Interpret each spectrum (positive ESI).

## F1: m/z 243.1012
81.070   32 C6H9+
91.054   33 C7H7+
93.070   27 C7H9+
99.999   31
105.070   50 C8H9+
121.064   37 C8H9O+
129.070   32 C10H9+
133.101   43
143.085   60 C11H11+
165.070   142 C13H9+
166.078   635 C13H10+•
167.081   36
171.116   146 C13H15+
172.087   40
179.085   38 C14H11+
181.101   475 C14H13+
184.089   55
197.096   29 C14H13O+
199.111   483 C14H15O+
225.091   307 C15H13O2+
226.096   45
243.102   1000 precursor
Composition C15H15O3+; not identified further. Class: Benzene and substituted derivatives. RT 3.5 min.

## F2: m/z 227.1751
72.045   30
86.096   1000 C5H12N+
114.091   147 C6H12NO+
154.159   120 C10H20N+
182.154   280 C11H20NO+
199.180   155 C11H23N2O+
227.176   502 precursor
Composition C12H23N2O2+; not identified further. Class: Carboxylic acids and derivatives. RT 3.5 min.

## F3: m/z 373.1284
81.070   31
232.094   50
271.096   213 C16H15O4+
281.080   177 C17H13O4+
298.871   30
313.106   955 C18H17O5+
314.110   41
355.117   1000 C20H19O6+
355.162   33
356.122   95
Likely formula C20H20O7 ([M+H]+, ion C20H21O7+). RT 3.6 min.

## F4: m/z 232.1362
74.006   68 C2H4NS+
76.048   32
79.054   56 C6H7+
81.070   41 C6H9+
91.054   45 C7H7+
93.070   42 C7H9+
105.070   45 C8H9+
107.085   61 C8H11+
119.085   67 C9H11+
131.086   137 C10H11+
133.101   40
145.101   178 C11H13+
159.117   72
186.131   1000 C10H20NS+
187.076   48
187.148   170
189.091   64
218.046   42
232.138   292 precursor
Best ion formula, uncertain: C11H22NO2S+. RT 3.6 min.
Possible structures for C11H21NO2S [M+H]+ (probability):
  2-heptyl-1,3-thiazolidine-4-carboxylic acid, CCCCCCCC1NC(C(=O)O)CS1: 0.15
  other: 0.85

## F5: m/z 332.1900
79.054   102 C6H7+
81.070   469 C6H9+
84.081   96
93.070   310 C7H9+
95.085   458 C7H11+
105.070   119 C8H9+
107.086   112 C8H11+
117.070   95 C9H9+
119.085   86 C9H11+
121.065   154 C8H9O+
121.101   294 C9H13+
131.086   134 C10H11+
135.081   94 C9H11O+
138.997   95
147.117   135 C11H15+
149.132   159 C11H17+
159.117   124 C12H15+
173.133   627 C13H17+
183.117   136 C14H15+
191.143   156 C13H19O+
201.128   503 C14H17O+
209.154   281 C13H21O2+
219.138   1000 C14H19O2+
237.148   521 C14H21O3+
255.159   642 C14H23O4+
267.175   286
315.162   307 C16H27O4S+
332.189   114 precursor
Composition C16H30NO4S+; not identified further. RT 3.8 min.

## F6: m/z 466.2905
67.055   16 C5H7+
72.081   15 C4H10N+
79.054   19 C6H7+
81.070   22 C6H9+
83.060   14 C4H7N2+
83.085   12 C6H11+
84.081   21 C5H10N+
93.070   18 C7H9+
95.060   17 C5H7N2+
95.085   23 C7H11+
99.080   15 C6H11O+
107.085   14 C8H11+
109.101   19 C8H13+
110.071   310 C5H8N3+
112.087   11
139.111   22 C9H15O+
156.076   193 C6H10N3O2+
180.149   15 C10H18N3+
269.190   14 C19H25O+
343.164   76
393.275   14 C22H37N2O4+
402.275   26 C23H36N3O3+
403.278   16
420.285   295 C23H38N3O4+
420.337   22
421.286   27
448.280   16 C24H38N3O5+
466.291   1000 precursor
Best ion formula, uncertain: C24H40N3O6+. RT 3.9 min.

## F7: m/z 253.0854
81.070   32
105.034   30
147.117   33
211.075   1000 C14H11O2+
212.080   60
253.086   701 precursor
Composition C16H13O3+; not identified further. RT 3.9 min.

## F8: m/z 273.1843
67.055   56 C5H7+
81.070   120 C6H9+
91.054   58 C7H7+
93.070   47 C7H9+
95.085   66 C7H11+
105.070   53 C8H9+
107.049   167 C7H7O+
117.070   69 C9H9+
119.085   121 C9H11+
123.044   146 C7H7O2+
131.086   170 C10H11+
143.085   52 C11H11+
145.100   213 C11H13+
147.044   68 C9H7O2+
147.117   137 C11H15+
153.018   152
157.101   66 C12H13+
159.117   119 C12H15+
161.096   61 C11H13O+
167.070   68
171.116   46 C13H15+
173.133   45 C13H17+
179.034   55
213.162   57
237.164   50 C18H21+
255.174   132 C18H23O+
255.211   50
273.184   1000 precursor
Composition C18H25O2+; not identified further. RT 4.1 min.

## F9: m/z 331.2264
81.070   256
83.086   235
93.070   259
95.086   299 C7H11+
105.070   212 C8H9+
107.085   170 C8H11+
109.101   286 C8H13+
119.085   195 C9H11+
121.101   175 C9H13+
131.086   208 C10H11+
133.101   226 C10H13+
135.117   355 C10H15+
145.101   159 C11H13+
147.117   380 C11H15+
149.132   269 C11H17+
151.075   208 C9H11O2+
159.117   236 C12H15+
161.132   547 C12H17+
171.117   162 C13H15+
175.148   342 C13H19+
185.133   204 C14H17+
195.101   190
217.123   161 C14H17O2+
231.137   401 C15H19O2+
255.211   209
295.205   166 C21H27O+
313.216   881 C21H29O2+
331.226   1000 precursor
Level 3: related to the [M+H-H2O]+ ion of a known compound, CC(CC(=O)O)C1CCC2C3CC(O)C4CC(O)CCC4(C)C3CCC12C, with -C2H6 (-30.0470 Da). Ion formula C21H31O3+. Treat the relationship as a lead only. RT 4.2 min.

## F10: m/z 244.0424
105.070   91
107.049   320 C7H7O+
123.044   446 C7H7O2+
124.047   42
133.065   605
134.068   38
202.032   192 C11H8NOS+
216.048   1000 C12H10NOS+
217.051   39
244.042   808 precursor
Best ion formula, uncertain: C13H10NO2S+. RT 4.2 min.

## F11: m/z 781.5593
107.085   35
119.085   34
147.117   31
159.117   45 C12H15+
199.148   35
213.164   81 C16H21+
227.179   42 C17H23+
241.195   38
245.153   32
319.241   36
337.253   52 C24H33O+
355.263   1000 C24H35O2+
356.266   110
373.273   369 C24H37O3+
374.278   43
Composition C48H77O8+; not identified further. Class: Steroids and steroid derivatives. RT 4.3 min.

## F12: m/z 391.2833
81.070   280 C6H9+
84.081   104
93.070   224 C7H9+
95.085   251 C7H11+
105.070   113 C8H9+
107.085   262 C8H11+
109.101   138 C8H13+
119.085   128 C9H11+
121.101   145 C9H13+
131.086   104 C10H11+
133.101   222 C10H13+
135.116   247 C10H15+
145.101   184 C11H13+
147.117   338 C11H15+
159.117   192 C12H15+
161.132   179 C12H17+
173.132   161 C13H17+
187.148   125 C14H19+
193.122   165 C12H17O2+
199.148   163 C15H19+
201.163   97 C15H21+
213.164   170 C16H21+
273.185   99
309.257   286 C23H33+
319.242   156
337.251   338 C24H33O+
355.263   1000 C24H35O2+
373.274   124 C24H37O3+
Neutral formula C24H40O5 ([M+H-H2O]+); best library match cholic acid, SMILES CC(CCC(=O)O)C1CCC2C3C(O)CC4CC(O)CCC4(C)C3CC(O)C12C. (Lipids and lipid-like molecules > Steroids and steroid derivatives). RT 4.3 min.

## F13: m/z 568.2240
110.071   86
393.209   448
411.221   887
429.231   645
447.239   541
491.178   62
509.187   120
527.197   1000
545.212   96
No annotation. RT 4.3 min.

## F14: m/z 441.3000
69.070   260 C5H9+
81.070   335 C6H9+
93.070   347 C7H9+
95.085   487 C7H11+
97.065   157 C6H9O+
107.085   150 C8H11+
109.101   376 C8H13+
119.085   148 C9H11+
121.101   333 C9H13+
123.117   125 C9H15+
133.101   286 C10H13+
135.117   272 C10H15+
145.028   463 C9H5O2+
145.101   348 C11H13+
147.117   284 C11H15+
157.101   367 C12H13+
159.117   376 C12H15+
161.132   135 C12H17+
173.131   428 C13H17+
175.148   156 C13H19+
177.054   1000 C10H9O3+
185.132   125 C14H17+
187.148   126 C14H19+
189.126   129 C13H17O+
199.147   150 C15H19+
201.164   138 C15H21+
351.194   149
441.295   299 precursor
Level 4: C28H41O4+. RT 4.5 min.

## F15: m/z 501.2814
81.070   257 C6H9+
95.086   302 C7H11+
107.085   229 C8H11+
109.065   92 C7H9O+
109.101   271 C8H13+
119.085   193 C9H11+
121.102   238 C9H13+
123.117   107 C9H15+
133.101   263 C10H13+
135.117   217 C10H15+
145.101   215 C11H13+
147.117   123 C11H15+
149.096   118 C10H13O+
149.132   111 C11H17+
157.101   99 C12H13+
159.117   472 C12H15+
161.133   238 C12H17+
171.117   248 C13H15+
173.132   485 C13H17+
175.148   95 C13H19+
185.133   118 C14H17+
187.149   119 C14H19+
199.148   193 C15H19+
201.164   241 C15H21+
219.138   92 C14H19O2+
231.138   118 C15H19O2+
391.299   205
501.285   1000 precursor
Likely formula C27H42O7 ([M+Na]+, ion C27H42NaO7+). Class: Steroids and steroid derivatives. This ion alone may not settle the call. RT 4.5 min.

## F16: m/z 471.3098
69.034   783 C4H5O+
81.070   393 C6H9+
93.070   330 C7H9+
95.085   632 C7H11+
105.070   410 C8H9+
107.085   571 C8H11+
109.101   429 C8H13+
113.060   511 C6H9O2+
119.085   598 C9H11+
121.101   565 C9H13+
131.085   316 C10H11+
133.101   636 C10H13+
145.101   532 C11H13+
147.117   545 C11H15+
157.101   312 C12H13+
159.117   733 C12H15+
161.132   1000 C12H17+
171.116   373 C13H15+
173.132   807 C13H17+
175.148   287 C13H19+
185.132   356 C14H17+
187.148   540 C14H19+
191.143   330 C13H19O+
205.122   269 C13H17O2+
219.138   351 C14H19O2+
431.276   543
453.298   289 C29H41O4+
471.311   775 precursor
Composition C29H43O5+; not identified further. RT 4.6 min.

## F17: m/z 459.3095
81.070   163 C6H9+
95.085   308 C7H11+
105.070   139 C8H9+
107.085   279 C8H11+
109.101   200 C8H13+
119.085   262 C9H11+
121.101   180 C9H13+
133.101   156 C10H13+
135.117   191 C10H15+
145.101   208 C11H13+
147.116   192 C11H15+
149.096   1000 C10H13O+
149.133   159 C11H17+
157.101   155 C12H13+
159.117   286 C12H15+
161.132   337 C12H17+
163.148   161 C12H19+
171.117   140 C13H15+
173.132   224 C13H17+
175.148   194 C13H19+
177.127   138 C12H17O+
185.133   303 C14H17+
187.148   275 C14H19+
191.143   165 C13H19O+
217.159   138 C15H21O+
233.154   165 C15H21O2+
395.295   168 C27H39O2+
413.305   258 C27H41O3+
Composition C28H43O5+; not identified further. RT 4.6 min.

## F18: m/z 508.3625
72.081   622 C4H10N+
80.923   34
81.070   51 C6H9+
95.086   33
105.070   39
118.086   1000 C5H12NO2+
229.961   37
255.923   38
355.267   47
Likely formula C29H49NO6 ([M+H]+, ion C29H50NO6+). Class: Steroids and steroid derivatives. RT 4.8 min.
Possible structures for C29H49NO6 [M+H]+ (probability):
  CC(C)C(NC1CCC2(C)C(C1)CC(O)C1C2CC(O)C2(C)C(C(C)CCC(=O)O)CCC12)C(=O)O (in silico): 0.14
  other: 0.86

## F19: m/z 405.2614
62.982   144
81.070   322 C6H9+
93.070   203 C7H9+
95.085   375 C7H11+
105.070   324 C8H9+
107.085   303 C8H11+
109.101   153 C8H13+
119.085   1000 C9H11+
121.101   153 C9H13+
131.086   277 C10H11+
133.101   166 C10H13+
145.101   970 C11H13+
147.116   134 C11H15+
157.101   139 C12H13+
159.117   428 C12H15+
161.132   143 C12H17+
163.148   73 C12H19+
171.117   182 C13H15+
173.132   395 C13H17+
175.148   126 C13H19+
185.132   150 C14H17+
187.148   710 C14H19+
189.127   229 C13H17O+
199.148   170 C15H19+
323.195   147
341.249   131
369.245   72
387.266   202
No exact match. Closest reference: a known compound, CC1C2=CC(=O)OC2(O)CC2C1C(O)CC1C(C)(CO)CCCC21C ([M+H]+ 351.2166), shifted by +54.0470 (+C4H6). That gives C24H36O5 ([M+H]+). The scaffold is a hypothesis. RT 4.8 min.

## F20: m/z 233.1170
67.055   32
81.070   60 C6H9+
133.101   32
145.101   65 C11H13+
159.117   129 C12H15+
173.133   31
187.112   1000 C13H15O+
187.148   86
233.117   619 precursor
Likely formula C14H16O3 ([M+H]+, ion C14H17O3+). RT 4.8 min.

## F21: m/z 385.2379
81.070   50 C6H9+
93.070   54 C7H9+
95.086   48 C7H11+
107.085   59 C8H11+
109.101   48 C8H13+
119.085   47 C9H11+
121.101   67 C9H13+
131.085   37 C10H11+
145.101   23 C11H13+
155.086   50 C12H11+
155.106   40 C9H15O2+
157.101   36 C12H13+
173.096   127 C12H13O+
187.111   22 C13H15O+
193.102   41 C15H13+
195.117   53 C15H15+
207.117   70 C16H15+
209.133   53 C16H17+
211.112   53 C15H15O+
216.114   141 C14H16O2+•
221.132   42 C17H17+
266.167   50 C19H22O+•
309.184   41 C21H25O2+
323.202   87
349.217   43 C24H29O2+
367.226   309 C24H31O3+
368.230   51
385.237   1000 precursor
Composition C24H33O4+; not identified further. RT 4.9 min.

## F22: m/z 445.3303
81.070   276 C6H9+
95.085   419 C7H11+
97.065   973 C6H9O+
107.085   471 C8H11+
109.101   309 C8H13+
119.086   327 C9H11+
121.101   326 C9H13+
133.101   336 C10H13+
135.117   270 C10H15+
145.101   407 C11H13+
147.117   398 C11H15+
157.101   255 C12H13+
159.117   803 C12H15+
161.132   636 C12H17+
163.148   150 C12H19+
173.132   623 C13H17+
175.148   264 C13H19+
185.132   346 C14H17+
187.148   261 C14H19+
191.143   388 C13H19O+
199.148   392 C15H19+
201.164   158 C15H21+
202.083   304
213.164   315 C16H21+
217.158   272 C15H21O+
269.189   291 C19H25O+
369.281   522
427.321   1000 C28H43O3+
Likely formula C28H44O4 ([M+H]+, ion C28H45O4+). RT 4.9 min.

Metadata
Sample origin: Mus musculus
Mass spectrometer: Q Exactive
Study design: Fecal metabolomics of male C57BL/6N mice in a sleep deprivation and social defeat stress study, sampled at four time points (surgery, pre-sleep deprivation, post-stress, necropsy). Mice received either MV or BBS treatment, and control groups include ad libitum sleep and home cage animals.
Latitude and longitude as deposited: 42.06 N, 87.67 W
Extract: methanol-water (1:1)
Strain: C57BL/6N
Treatment: MV
Method: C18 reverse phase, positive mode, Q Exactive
Time: pre sleep deprivation
Material: stool
Sleep: sleep deprivation
Project: ONR Primary - Stool
MassIVE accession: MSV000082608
